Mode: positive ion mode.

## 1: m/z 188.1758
100.075  100 = C5H10NO+ (C4H12N2 lost)
72.081  35 = C4H10N+
84.081  22 = C5H10N+
84.959  17
160.116  10
114.091  10 = C6H12NO+ (C3H10N2 lost)
112.113  7 = C7H14N+ (C2H8N2O lost)
84.044  7 = C4H6NO+
144.082  6
95.060  6 = C5H7N2+ (C4H15NO lost)
70.065  6 = C4H8N+
132.080  6
101.080  5
171.150  4
169.097  4
186.086  4
94.069  4
123.094  3
What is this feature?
Likely formula C9H21N3O ([M+H]+, ion C9H22N3O+). Elutes at 14 s.
Chance of each structure for C9H21N3O [M+H]+: N1-Acetylspermidine, CC(=O)NCCCNCCCCN (21%) | N8-Acetylspermidine, CC(=O)NCCCCNCCCN (3%) | other (76%)

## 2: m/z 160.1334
160.134  100 = precursor
101.060  47 = C5H9O2+ (C3H9N lost)
83.049  34 = C5H7O+ (C3H11NO lost)
86.096  29 = C5H12N+ (C3H6O2 lost)
98.975  13
84.081  11 = C5H10N+ (C3H8O2 lost)
84.959  11
103.025  10
84.050  9
85.015  8
115.023  8
72.081  7 = C4H10N+ (C4H8O2 lost)
134.064  7
70.065  6 = C4H8N+ (C4H10O2 lost)
58.066  6 = C3H8N+
114.091  6 = C6H12NO+ (C2H6O lost)
98.060  6 = C5H8NO+ (C3H10O lost)
106.072  6
Best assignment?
Composition C8H18NO2+; not identified further. Elutes at 15 s.

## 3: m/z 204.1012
204.102  100 = precursor
107.073  41 = C7H9N+•
158.097  21 = C11H12N+ (CH2O2 lost)
144.079  20
186.089  12
187.098  10 = C12H13NO+•
125.048  8 = C6H7NO2+•
159.103  8
108.081  6 = C7H10N+ (C5H4O2 lost)
146.095  5
86.095  4
160.110  4
132.081  4 = C9H10N+ (C3H4O2 lost)
174.092  4 = C11H12NO+ (CH2O lost)
148.074  4
176.105  4
70.065  4 = C4H8N+
202.083  4
Best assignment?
Composition C12H14NO2+; not identified further. Elutes at 28 s.
Chance of each structure for C12H13NO2 [M+H]+: Cc1ccc(Cc2ccc(CO)o2)cn1 (in silico) (11%) | other (89%)

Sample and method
Organism or sample type: Homo sapiens
MS platform: maXis
Preparation in this study: Fecal extracts analysed by C18 reversed-phase UHPLC with positive-mode LC-MS/MS on a Bruker maXis Impact.
Study design: Human fecal samples were collected at baseline and after ketone supplementation added to a ketogenic diet. The untargeted metabolomics design compares the same participants before and after supplementation.
Sample metadata: method: C18 RP-UHPLC, positive mode, Bruker maXis Impact; treatment: baseline before ketone supplementation; material: feces; time: baseline
Project: OSU - STAK - Human Fecal Samples - Ketone Supplementation
MassIVE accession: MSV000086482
